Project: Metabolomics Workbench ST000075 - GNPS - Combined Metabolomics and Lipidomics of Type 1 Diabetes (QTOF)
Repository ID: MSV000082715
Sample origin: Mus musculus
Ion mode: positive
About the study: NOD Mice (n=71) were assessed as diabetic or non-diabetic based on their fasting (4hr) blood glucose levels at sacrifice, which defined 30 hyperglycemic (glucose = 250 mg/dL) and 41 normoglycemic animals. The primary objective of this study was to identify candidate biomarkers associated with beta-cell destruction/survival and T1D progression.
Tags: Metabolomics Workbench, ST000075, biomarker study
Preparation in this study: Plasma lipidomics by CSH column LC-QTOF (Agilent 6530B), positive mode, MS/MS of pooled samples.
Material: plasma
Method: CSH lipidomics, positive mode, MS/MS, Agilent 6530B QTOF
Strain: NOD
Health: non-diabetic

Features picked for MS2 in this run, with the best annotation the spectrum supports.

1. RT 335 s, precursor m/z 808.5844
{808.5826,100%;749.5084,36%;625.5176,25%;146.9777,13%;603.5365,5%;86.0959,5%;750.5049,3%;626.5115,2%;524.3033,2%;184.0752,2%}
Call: Composition C44H84NNaO8P+; not identified further.
Annotated peaks: m/z 808.5826 C44H84NNaO8P+ (precursor) | m/z 750.5049 C40H74NNaO8P+ loss of C4H10 | m/z 749.5084 C41H75NaO8P+ loss of C3H9N | m/z 184.0752 C12H10NO+ | m/z 86.0959 C5H12N+

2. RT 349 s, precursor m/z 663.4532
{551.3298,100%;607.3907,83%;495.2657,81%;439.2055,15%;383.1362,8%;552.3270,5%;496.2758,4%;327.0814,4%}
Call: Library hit: Tris(2,4-di-tert-butylphenyl)phosphate; C42H63O4P; [M+H]+; CC(C)(C)c1ccc(OP(=O)(Oc2ccc(C(C)(C)C)cc2C(C)(C)C)Oc2ccc(C(C)(C)C)cc2C(C)(C)C)c(C(C)(C)C)c1. A positional isomer or stereoisomer could give the same spectrum.
Annotated peaks: m/z 607.3907 C38H56O4P+ loss of C4H8 | m/z 551.3298 C34H48O4P+ loss of C8H16 | m/z 495.2657 C30H40O4P+ loss of C12H24

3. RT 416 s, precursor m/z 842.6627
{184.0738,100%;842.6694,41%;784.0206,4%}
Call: [M+H]+ of PC 40:2, C48H92NO8P (rule-based lipid annotation).
Annotated peaks: m/z 842.6694 C48H93NO8P+ (precursor) | m/z 184.0738 C5H15NO4P+

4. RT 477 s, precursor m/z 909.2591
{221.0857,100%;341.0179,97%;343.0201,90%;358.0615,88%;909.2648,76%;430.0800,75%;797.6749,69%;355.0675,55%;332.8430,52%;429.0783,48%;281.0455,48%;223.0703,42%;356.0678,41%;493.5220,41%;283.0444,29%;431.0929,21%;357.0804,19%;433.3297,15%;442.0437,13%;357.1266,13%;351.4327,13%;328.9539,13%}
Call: Not annotated.

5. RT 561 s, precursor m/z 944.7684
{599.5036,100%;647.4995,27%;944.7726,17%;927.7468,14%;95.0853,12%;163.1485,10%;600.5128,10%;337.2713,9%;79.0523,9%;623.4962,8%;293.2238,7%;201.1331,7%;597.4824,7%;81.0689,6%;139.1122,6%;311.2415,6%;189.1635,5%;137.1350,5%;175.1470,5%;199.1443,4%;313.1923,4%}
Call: Lipid: TG 58:10 (C61H98O6, [M+NH4]+).
Annotated peaks: m/z 944.7726 C61H102NO6+ (precursor) | m/z 927.7468 C61H99O6+ loss of NH3 | m/z 647.4995 C43H67O4+ | m/z 600.5128 C42H66NO+ | m/z 599.5036 C39H67O4+ | m/z 189.1635 C14H21+ | m/z 175.1470 C13H19+ | m/z 163.1485 C12H19+ | m/z 139.1122 C9H15O+ | m/z 95.0853 C7H11+ | m/z 81.0689 C6H9+

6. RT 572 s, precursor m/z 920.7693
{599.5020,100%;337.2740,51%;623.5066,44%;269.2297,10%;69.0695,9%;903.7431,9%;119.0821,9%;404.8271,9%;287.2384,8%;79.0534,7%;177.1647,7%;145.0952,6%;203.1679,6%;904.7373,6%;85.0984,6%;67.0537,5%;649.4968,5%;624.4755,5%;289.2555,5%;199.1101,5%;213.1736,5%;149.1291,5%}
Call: Lipid: TG 56:8 (C59H98O6, [M+NH4]+).
Annotated peaks: m/z 904.7373 C58H98NO6+ loss of CH4 | m/z 903.7431 C59H99O6+ loss of NH3 | m/z 599.5020 C39H67O4+ | m/z 337.2740 C21H37O3+ | m/z 79.0534 C6H7+ | m/z 69.0695 C5H9+ | m/z 67.0537 C5H7+

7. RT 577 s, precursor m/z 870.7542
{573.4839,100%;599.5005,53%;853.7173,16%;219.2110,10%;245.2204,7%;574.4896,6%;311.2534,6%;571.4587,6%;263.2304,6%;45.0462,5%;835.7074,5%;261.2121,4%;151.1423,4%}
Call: [M+NH4]+ of TG 52:5, C55H96O6 (rule-based lipid annotation). Sum composition; the individual chains are not resolved.
Annotated peaks: m/z 599.5005 C39H67O4+ | m/z 219.2110 C16H27+

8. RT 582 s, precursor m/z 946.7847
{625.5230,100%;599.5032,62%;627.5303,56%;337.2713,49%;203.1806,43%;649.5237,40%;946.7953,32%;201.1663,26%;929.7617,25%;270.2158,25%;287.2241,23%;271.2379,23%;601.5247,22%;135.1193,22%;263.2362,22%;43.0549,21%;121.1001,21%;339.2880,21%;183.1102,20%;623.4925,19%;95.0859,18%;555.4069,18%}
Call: Composition C61H104NO6+; not identified further.
Annotated peaks: m/z 946.7953 C61H104NO6+ (precursor) | m/z 929.7617 C61H101O6+ loss of NH3 | m/z 649.5237 C39H71NO6+• | m/z 625.5230 C44H67NO+• | m/z 623.4925 C40H65NO4+• | m/z 599.5032 C39H67O4+ | m/z 339.2880 C21H39O3+ | m/z 287.2241 C19H29NO+• | m/z 263.2362 C18H31O+ | m/z 121.1001 C9H13+ | m/z 95.0859 C7H11+ | m/z 43.0549 C3H7+

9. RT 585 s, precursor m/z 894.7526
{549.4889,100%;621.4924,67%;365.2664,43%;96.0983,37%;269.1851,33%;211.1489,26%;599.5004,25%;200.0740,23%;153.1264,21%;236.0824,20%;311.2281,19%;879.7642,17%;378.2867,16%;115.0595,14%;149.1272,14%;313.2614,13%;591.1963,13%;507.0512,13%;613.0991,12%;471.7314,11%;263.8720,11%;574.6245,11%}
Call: Composition C57H100NO6+; not identified further.
Annotated peaks: m/z 621.4924 C37H67NO6+• | m/z 599.5004 C39H67O4+ | m/z 549.4889 C35H65O4+ | m/z 378.2867 C19H40NO6+ | m/z 365.2664 C22H37O4+ | m/z 236.0824 C16H12O2+• | m/z 211.1489 C16H19+ | m/z 153.1264 C10H17O+

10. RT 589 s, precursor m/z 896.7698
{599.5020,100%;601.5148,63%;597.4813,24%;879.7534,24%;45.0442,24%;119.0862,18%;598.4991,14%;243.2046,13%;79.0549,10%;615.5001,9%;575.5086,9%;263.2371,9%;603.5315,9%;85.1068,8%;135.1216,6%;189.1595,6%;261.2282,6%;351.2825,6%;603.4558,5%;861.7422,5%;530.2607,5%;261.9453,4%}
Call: Level 3: TG 54:6 | C57H98O6 | [M+NH4]+. Only the total of carbons and double bonds is known.
Annotated peaks: m/z 615.5001 C39H67O5+ | m/z 603.5315 C39H71O4+ | m/z 599.5020 C39H67O4+ | m/z 263.2371 C18H31O+ | m/z 119.0862 C9H11+ | m/z 79.0549 C6H7+

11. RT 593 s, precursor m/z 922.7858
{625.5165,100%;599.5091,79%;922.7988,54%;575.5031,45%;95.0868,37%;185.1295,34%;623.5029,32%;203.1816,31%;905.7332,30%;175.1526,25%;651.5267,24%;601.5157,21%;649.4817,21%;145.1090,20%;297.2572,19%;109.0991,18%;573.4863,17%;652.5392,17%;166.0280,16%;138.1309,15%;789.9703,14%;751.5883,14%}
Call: Composition C59H104NO6+; not identified further.
Annotated peaks: m/z 751.5883 C48H79O6+ loss of C11H25N | m/z 652.5392 C43H72O4+• | m/z 625.5165 C41H69O4+ | m/z 623.5029 C41H67O4+ | m/z 575.5031 C37H67O4+ | m/z 573.4863 C37H65O4+ | m/z 297.2572 C22H33+

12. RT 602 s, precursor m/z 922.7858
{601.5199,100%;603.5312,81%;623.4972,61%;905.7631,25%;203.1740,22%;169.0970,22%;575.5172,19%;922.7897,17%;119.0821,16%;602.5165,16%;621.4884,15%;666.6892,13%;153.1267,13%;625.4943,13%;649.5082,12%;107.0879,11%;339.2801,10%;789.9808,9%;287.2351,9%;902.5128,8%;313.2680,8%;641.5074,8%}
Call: triacylglycerol; TG 56:7; C59H100O6; [M+NH4]+.
Annotated peaks: m/z 922.7897 C59H104NO6+ (precursor) | m/z 905.7631 C59H101O6+ loss of NH3 | m/z 666.6892 C47H88N+ | m/z 649.5082 C42H67NO4+• | m/z 621.4884 C41H65O4+ | m/z 603.5312 C39H71O4+ | m/z 602.5165 C38H68NO4+ | m/z 601.5199 C39H69O4+ | m/z 575.5172 C41H67O+ | m/z 287.2351 C20H31O+ | m/z 153.1267 C10H17O+

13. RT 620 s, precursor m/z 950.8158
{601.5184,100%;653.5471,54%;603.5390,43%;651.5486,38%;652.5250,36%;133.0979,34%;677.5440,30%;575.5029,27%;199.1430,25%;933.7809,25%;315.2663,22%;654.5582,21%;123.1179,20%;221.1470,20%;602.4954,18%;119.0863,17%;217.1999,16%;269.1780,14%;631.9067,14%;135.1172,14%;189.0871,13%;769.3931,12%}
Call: Composition C61H108NO6+; not identified further.
Annotated peaks: m/z 654.5582 C43H74O4+• | m/z 653.5471 C43H73O4+ | m/z 603.5390 C42H69NO+• | m/z 601.5184 C39H69O4+ | m/z 575.5029 C37H67O4+ | m/z 315.2663 C22H35O+ | m/z 269.1780 C18H23NO+• | m/z 135.1172 C10H15+ | m/z 119.0863 C9H11+

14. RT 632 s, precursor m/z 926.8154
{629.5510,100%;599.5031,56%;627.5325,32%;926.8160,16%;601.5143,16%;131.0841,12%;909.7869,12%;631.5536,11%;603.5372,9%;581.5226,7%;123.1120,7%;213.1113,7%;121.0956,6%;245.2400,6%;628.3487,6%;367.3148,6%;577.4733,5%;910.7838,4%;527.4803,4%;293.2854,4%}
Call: Lipid: TG 56:5 (C59H104O6, [M+NH4]+). Only the total of carbons and double bonds is known.
Annotated peaks: m/z 926.8160 C59H108NO6+ (precursor) | m/z 910.7838 C58H104NO6+ loss of CH4 | m/z 909.7869 C59H105O6+ loss of NH3 | m/z 631.5536 C40H73NO4+• | m/z 629.5510 C41H73O4+ | m/z 627.5325 C41H71O4+ | m/z 603.5372 C39H71O4+ | m/z 599.5031 C39H67O4+ | m/z 527.4803 C36H63O2+ | m/z 213.1113 C11H17O4+

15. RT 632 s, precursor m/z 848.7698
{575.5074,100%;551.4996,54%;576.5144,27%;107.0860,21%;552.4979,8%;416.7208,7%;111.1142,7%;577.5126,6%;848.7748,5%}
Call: Lipid: TG 50:2 (C53H98O6, [M+NH4]+). Sum composition; the individual chains are not resolved.
Annotated peaks: m/z 848.7748 C53H102NO6+ (precursor) | m/z 552.4979 C34H66NO4+ | m/z 107.0860 C8H11+

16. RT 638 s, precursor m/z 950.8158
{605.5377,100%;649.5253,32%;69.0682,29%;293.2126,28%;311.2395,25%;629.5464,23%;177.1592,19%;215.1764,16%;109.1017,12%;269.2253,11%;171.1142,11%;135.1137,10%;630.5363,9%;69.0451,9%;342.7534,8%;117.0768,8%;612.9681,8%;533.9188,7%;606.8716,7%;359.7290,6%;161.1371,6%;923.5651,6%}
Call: Composition C61H108NO6+; not identified further.
Annotated peaks: m/z 649.5253 C39H71NO6+• | m/z 629.5464 C41H73O4+ | m/z 605.5377 C38H71NO4+• | m/z 293.2126 C21H27N+• | m/z 269.2253 C20H29+ | m/z 109.1017 C8H13+

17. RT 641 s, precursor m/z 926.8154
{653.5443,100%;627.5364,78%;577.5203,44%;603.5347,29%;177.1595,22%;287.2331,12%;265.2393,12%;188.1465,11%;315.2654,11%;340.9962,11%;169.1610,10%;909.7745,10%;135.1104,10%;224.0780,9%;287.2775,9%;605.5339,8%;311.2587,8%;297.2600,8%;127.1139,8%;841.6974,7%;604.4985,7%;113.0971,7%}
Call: Level 3: TG 56:5 | C59H104O6 | [M+NH4]+.
Annotated peaks: m/z 627.5364 C41H71O4+ | m/z 603.5347 C39H71O4+ | m/z 577.5203 C37H69O4+ | m/z 311.2587 C19H35O3+

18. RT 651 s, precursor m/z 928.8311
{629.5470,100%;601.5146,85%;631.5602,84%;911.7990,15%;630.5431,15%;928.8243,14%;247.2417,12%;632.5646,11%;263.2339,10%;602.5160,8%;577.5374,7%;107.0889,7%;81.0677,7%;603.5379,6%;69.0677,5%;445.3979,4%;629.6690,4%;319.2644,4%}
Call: Level 3: TG 56:4 | C59H106O6 | [M+NH4]+.
Annotated peaks: m/z 928.8243 C59H110NO6+ (precursor) | m/z 630.5431 C40H72NO4+ | m/z 629.5470 C41H73O4+ | m/z 319.2644 C21H35O2+ | m/z 247.2417 C18H31+

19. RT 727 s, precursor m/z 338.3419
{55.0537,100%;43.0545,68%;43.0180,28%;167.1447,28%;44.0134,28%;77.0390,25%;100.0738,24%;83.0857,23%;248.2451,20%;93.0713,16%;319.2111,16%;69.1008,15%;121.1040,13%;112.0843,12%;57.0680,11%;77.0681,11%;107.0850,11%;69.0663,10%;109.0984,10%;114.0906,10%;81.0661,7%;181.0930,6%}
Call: Composition C22H44NO+; not identified further.
Annotated peaks: m/z 114.0906 C6H12NO+ | m/z 107.0850 C8H11+ | m/z 83.0857 C6H11+ | m/z 77.0390 C6H5+ | m/z 55.0537 C4H7+ | m/z 44.0134 CH2NO+ | m/z 43.0545 C3H7+ | m/z 43.0180 C2H3O+

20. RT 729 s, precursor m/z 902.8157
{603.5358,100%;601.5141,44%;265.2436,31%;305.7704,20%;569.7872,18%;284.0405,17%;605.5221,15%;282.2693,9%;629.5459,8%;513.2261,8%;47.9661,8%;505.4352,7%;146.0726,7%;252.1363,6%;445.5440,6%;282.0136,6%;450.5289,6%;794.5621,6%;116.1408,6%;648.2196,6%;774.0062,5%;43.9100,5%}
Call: Lipid: TG 54:3 (C57H104O6, [M+NH4]+).
Annotated peaks: m/z 603.5358 C39H71O4+

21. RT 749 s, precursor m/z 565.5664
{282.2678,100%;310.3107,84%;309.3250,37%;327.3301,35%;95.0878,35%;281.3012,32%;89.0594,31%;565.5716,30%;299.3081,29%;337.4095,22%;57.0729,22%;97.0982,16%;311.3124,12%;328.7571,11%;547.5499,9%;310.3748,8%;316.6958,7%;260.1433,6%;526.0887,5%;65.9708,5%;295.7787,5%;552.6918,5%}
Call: Composition C36H73N2O2+; not identified further.
Annotated peaks: m/z 565.5716 C36H73N2O2+ (precursor) | m/z 310.3107 C20H40NO+ | m/z 309.3250 C20H41N2+
Structure candidates for C36H72N2O2 [M+H]+, most likely first: N-[2-(hexadecanoylamino)ethyl]octadecanamide, CCCCCCCCCCCCCCCCCC(=O)NCCNC(=O)CCCCCCCCCCCCCCC, p=31% | N-[4-(hexadecanoylamino)butyl]hexadecanamide, CCCCCCCCCCCCCCCC(=O)NCCCCNC(=O)CCCCCCCCCCCCCCC, p=20% | something else, p=49%
